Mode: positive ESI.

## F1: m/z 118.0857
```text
[51.0227, 6] C4H3+ (loss of CH9NO2)
[56.0485, 9] C3H6N+ (loss of C2H6O2)
[58.0639, 100] C3H8N+ (loss of C2H4O2)
[62.9259, 12]
```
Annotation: Composition C5H12NO2+; not identified further. Eluted at 8 s.

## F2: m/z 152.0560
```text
[53.0134, 100] C2HN2+ (loss of C3H5N3O)
[55.0279, 31] C2H3N2+ (loss of C3H3N3O)
[60.9827, 4]
[68.0232, 87]
```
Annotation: Composition C5H6N5O+; not identified further. Likely class: Imidazopyrimidines. Eluted at 27 s.

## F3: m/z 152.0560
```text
[51.0223, 43]
[53.0134, 100] C2HN2+ (loss of C3H5N3O)
[53.0377, 60]
[54.0149, 3]
[55.0276, 60] C2H3N2+ (loss of C3H3N3O)
[55.9332, 39]
[66.9493, 9]
[68.0240, 99]
[81.0064, 17]
```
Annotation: Composition C5H6N5O+; not identified further. Eluted at 28 s.

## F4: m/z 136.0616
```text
[52.0178, 10] C3H2N+ (loss of C2H4N4)
[53.0188, 8]
[53.0397, 2]
[53.9397, 14]
[53.9957, 11]
[55.0285, 10] C2H3N2+ (loss of C3H3N3)
[55.9353, 34]
[63.9435, 7]
[65.0138, 100] C3HN2+ (loss of C2H5N3)
[65.0407, 3]
[65.9968, 6]
[66.0200, 37]
[79.0272, 5] C4H3N2+ (loss of CH3N3)
[92.0224, 8] C4H2N3+ (loss of CH4N2)
```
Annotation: Composition C5H6N5+; not identified further. Eluted at 32 s.

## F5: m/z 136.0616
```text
[51.0097, 14]
[51.0210, 18]
[53.0136, 25] C2HN2+ (loss of C3H5N3)
[53.9398, 19]
[55.0280, 29] C2H3N2+ (loss of C3H3N3)
[55.9331, 25]
[56.0360, 11]
[63.9432, 9]
[64.0077, 24]
[65.0137, 100] C3HN2+ (loss of C2H5N3)
[68.0248, 18]
```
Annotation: Composition C5H6N5+; not identified further. Eluted at 32 s.

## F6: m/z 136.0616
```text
[52.0059, 7]
[53.0144, 23] C2HN2+ (loss of C3H5N3)
[53.0307, 5]
[55.9335, 46]
[65.0143, 100] C3HN2+ (loss of C2H5N3)
[66.0144, 20]
[66.0247, 7]
[68.0203, 21]
[76.0024, 21]
[77.0143, 9] C4HN2+ (loss of CH5N3)
[81.0322, 21]
[81.9346, 8]
```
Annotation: Composition C5H6N5+; not identified further. Eluted at 33 s.

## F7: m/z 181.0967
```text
[53.0380, 20] C4H5+ (loss of C5H8N2O2)
[67.0406, 12]
[68.0491, 26] C4H6N+ (loss of C5H7NO2)
[69.0569, 10]
[70.0645, 100] C4H8N+ (loss of C5H5NO2)
[80.0483, 2]
```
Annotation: Composition C9H13N2O2+; not identified further. Eluted at 33 s.

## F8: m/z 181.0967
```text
[53.0375, 15] C4H5+ (loss of C5H8N2O2)
[60.9908, 7]
[69.0534, 11]
[70.0642, 100] C4H8N+ (loss of C5H5NO2)
[72.0716, 8]
[72.9332, 2]
[82.0267, 3]
```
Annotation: Composition C9H13N2O2+; not identified further. Eluted at 34 s.

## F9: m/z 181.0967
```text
[53.0391, 20] C4H5+ (loss of C5H8N2O2)
[60.9889, 9]
[68.0462, 5]
[70.0646, 100] C4H8N+ (loss of C5H5NO2)
[77.0356, 6]
```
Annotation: Composition C9H13N2O2+; not identified further. Eluted at 35 s.

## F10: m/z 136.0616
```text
[51.0079, 3]
[53.0121, 8] C2HN2+ (loss of C3H5N3)
[54.0343, 7] C3H4N+ (loss of C2H2N4)
[55.0286, 20] C2H3N2+ (loss of C3H3N3)
[55.9328, 29]
[65.0127, 100] C3HN2+ (loss of C2H5N3)
[66.0197, 20]
[67.0256, 4]
[68.0261, 4]
[69.9324, 8]
[76.0179, 3]
[77.0115, 12] C4HN2+ (loss of CH5N3)
[81.9329, 9]
[91.0123, 7]
```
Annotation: Composition C5H6N5+; not identified further. Eluted at 36 s.

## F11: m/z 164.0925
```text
[50.0126, 14]
[51.0220, 40] C4H3+ (loss of C3H7N5)
[53.0127, 19] C2HN2+ (loss of C5H9N3)
[54.0212, 57]
[54.0367, 14]
[55.9352, 24]
[65.0133, 54] C3HN2+ (loss of C4H9N3)
[66.0206, 100]
[67.0168, 27]
[67.0395, 32]
[69.0560, 15]
[79.0392, 30]
[81.0431, 11] C4H5N2+ (loss of C3H5N3)
[83.0635, 16]
[87.0201, 7]
[89.0218, 12]
[94.0372, 19]
[107.0341, 19] C4H3N4+ (loss of C3H7N)
[120.0415, 26]
```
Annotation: Likely formula C7H9N5 ([M+H]+, ion C7H10N5+). Eluted at 39 s.
Candidates, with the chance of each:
  6-dimethylaminopurine, CN(C)c1ncnc2nc[nH]c12 as [M+H]+ (47%)
  3,9-dimethyladenine, Cn1cnc2c(N)nc[n+](C)c21 as [M]+ (4%)
  none of these (49%)

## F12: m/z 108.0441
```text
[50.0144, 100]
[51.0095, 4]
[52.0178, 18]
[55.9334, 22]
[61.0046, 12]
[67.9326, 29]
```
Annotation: Composition C6H6NO+; not identified further. Eluted at 41 s.

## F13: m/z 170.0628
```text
[51.0194, 8]
[51.9393, 22]
[52.0251, 21]
[54.0339, 57] C3H4N+ (loss of C5H8OS)
[57.9864, 12]
[58.9934, 30] C2H3S+ (loss of C6H9NO)
[60.9928, 10]
[65.0390, 18] C5H5+ (loss of C3H7NOS)
[67.0401, 17]
[68.9791, 5] C3HS+ (loss of C5H11NO)
[70.9944, 100] C3H3S+ (loss of C5H9NO)
[78.0397, 10]
[84.0018, 11]
[85.0095, 10] C4H5S+ (loss of C4H7NO)
[97.0091, 29] C5H5S+ (loss of C3H7NO)
[103.0523, 21] C8H7+ (loss of H5NOS)
```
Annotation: Likely formula C8H11NOS ([M+H]+, ion C8H12NOS+). Eluted at 42 s.
Candidates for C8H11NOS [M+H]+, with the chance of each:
  2,5-dimethyl-5,6-dihydro-4H-cyclopenta[d][1,2]thiazol-3-one, CC1Cc2sn(C)c(=O)c2C1 (11%)
  N-(2,4-dimethylthiophen-3-yl)acetamide, CC(=O)Nc1c(C)csc1C (6%)
  3,3-dimethyl-2,4-dihydrothieno[3,4-b][1,4]oxazine, CC1(C)COc2cscc2N1 (5%)
  none of these (78%)

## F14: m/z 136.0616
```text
[52.9472, 20]
[53.0353, 8]
[55.0283, 66] C2H3N2+ (loss of C3H3N3)
[55.9322, 91]
[56.0126, 25]
[56.9768, 50]
[60.9887, 34]
[64.0185, 37]
[65.0132, 100] C3HN2+ (loss of C2H5N3)
[65.0366, 10]
[81.9410, 3]
[118.0721, 6]
```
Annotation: Composition C5H6N5+; not identified further. Eluted at 44 s.

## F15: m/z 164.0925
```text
[51.0226, 21] C4H3+ (loss of C3H7N5)
[51.9407, 9]
[52.0178, 100] C3H2N+ (loss of C4H8N4)
[53.0125, 18] C2HN2+ (loss of C5H9N3)
[53.0262, 24]
[53.0402, 45]
[54.0197, 45]
[55.9344, 32]
[56.0123, 18]
[56.9641, 58]
[60.9851, 8]
[65.0110, 10]
[66.0213, 98]
[66.0477, 19]
[67.0287, 71] C3H3N2+ (loss of C4H7N3)
[68.0497, 8] C4H6N+ (loss of C3H4N4)
[68.9805, 16]
[75.0237, 19]
[77.0137, 12] C4HN2+ (loss of C3H9N3)
[77.0387, 41]
[78.0490, 13]
[79.0261, 25]
[80.0385, 13]
[80.0489, 9] C5H6N+ (loss of C2H4N4)
[92.0217, 21]
[93.0302, 43]
[94.0390, 25] C4H4N3+ (loss of C3H6N2)
[105.9870, 22]
```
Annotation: Likely formula C7H9N5 ([M+H]+, ion C7H10N5+). Eluted at 46 s.
Candidates, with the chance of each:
  6-dimethylaminopurine, CN(C)c1ncnc2nc[nH]c12 as [M+H]+ (26%)
  3,9-dimethyladenine, Cn1cnc2c(N)nc[n+](C)c21 as [M]+ (5%)
  none of these (69%)

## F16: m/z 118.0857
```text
[50.0149, 55]
[51.0221, 100] C4H3+ (loss of CH9NO2)
[52.0191, 21] C3H2N+ (loss of C2H10O2)
[53.0105, 43]
[55.9371, 5]
[56.0487, 15] C3H6N+ (loss of C2H6O2)
[58.0648, 57] C3H8N+ (loss of C2H4O2)
```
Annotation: Composition C5H12NO2+; not identified further. Eluted at 51 s.

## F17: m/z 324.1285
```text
[55.0174, 58] C3H3O+
[55.0529, 22] C4H7+
[57.0324, 42] C3H5O+
[58.0368, 6]
[59.0488, 7] C3H7O+
[65.0114, 5]
[67.0288, 20] C3H3N2+
[68.0255, 48]
[68.9952, 6] C3HO2+
[69.0328, 12] C4H5O+
[70.9596, 2]
[71.0467, 5]
[71.9504, 5]
[75.0429, 6] C3H7O2+
[92.0240, 14] C4H2N3+
[94.0393, 8] C4H4N3+
[97.0253, 11]
[99.0398, 5]
[107.0489, 4] C7H7O+
[109.0462, 6]
[111.0421, 7]
[119.0344, 100]
[120.0302, 4]
[134.9472, 6]
[136.0595, 28] C4H10NO4+ (loss of C9H8N4O)
[143.0747, 8]
[148.0586, 3]
```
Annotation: Likely formula C13H17N5O5 ([M+H]+, ion C13H18N5O5+). Likely class: Purine nucleosides. Eluted at 52 s.

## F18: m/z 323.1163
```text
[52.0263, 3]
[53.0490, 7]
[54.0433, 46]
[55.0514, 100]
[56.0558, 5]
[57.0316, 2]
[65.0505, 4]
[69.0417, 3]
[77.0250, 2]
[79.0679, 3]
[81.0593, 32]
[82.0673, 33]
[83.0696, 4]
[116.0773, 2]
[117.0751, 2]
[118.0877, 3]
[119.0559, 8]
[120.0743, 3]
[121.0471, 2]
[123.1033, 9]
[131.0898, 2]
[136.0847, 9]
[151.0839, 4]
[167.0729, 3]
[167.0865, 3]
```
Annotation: No annotation. Eluted at 61 s.

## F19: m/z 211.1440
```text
[51.0226, 15] C4H3+ (loss of C7H16N2O2)
[53.0385, 2]
[54.0322, 7] C3H4N+ (loss of C8H15NO2)
[55.0178, 5] C3H3O+ (loss of C8H16N2O)
[57.0546, 3]
[65.0384, 7] C5H5+ (loss of C6H14N2O2)
[68.0509, 16]
[69.0514, 10]
[70.0650, 100] C4H8N+ (loss of C7H11NO2)
[76.0189, 7]
[77.0350, 4]
[78.0403, 6]
[81.0297, 2]
[85.0381, 5] C3H5N2O+ (loss of C8H14O)
[89.0382, 10] C7H5+ (loss of C4H14N2O2)
[91.0508, 5] C2H7N2O2+ (loss of C9H12)
[118.0646, 3]
[140.0426, 3]
```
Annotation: Likely formula C11H18N2O2 ([M+H]+, ion C11H19N2O2+). Likely class: Carboxylic acids and derivatives. Eluted at 70 s.
Candidates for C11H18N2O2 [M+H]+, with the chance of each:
  Cyclo(proline-leucine), CC(C)CC1NC(=O)C2CCCN2C1=O (50%)
  none of these (50%)

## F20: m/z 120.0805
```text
[50.0025, 57] C3N+ (loss of C5H10)
[51.0109, 100]
[52.0185, 9] C3H2N+ (loss of C5H8)
[53.0287, 3]
[59.9772, 2]
[60.9912, 10]
[61.9993, 9]
[63.0091, 12]
[65.0219, 5]
[65.9114, 3]
[73.9956, 5]
[75.0015, 2]
[76.0117, 4]
```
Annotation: Composition C8H10N+; not identified further. Eluted at 72 s.

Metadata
Sample origin: Antarctic bacteria
Mass spectrometer: Agilent QTOF
Study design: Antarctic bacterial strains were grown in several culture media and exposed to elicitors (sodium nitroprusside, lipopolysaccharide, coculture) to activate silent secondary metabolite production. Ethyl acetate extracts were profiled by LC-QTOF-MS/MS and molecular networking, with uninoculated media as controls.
Medium: IMA
Treatment: sodium nitroprusside (SNP)
Data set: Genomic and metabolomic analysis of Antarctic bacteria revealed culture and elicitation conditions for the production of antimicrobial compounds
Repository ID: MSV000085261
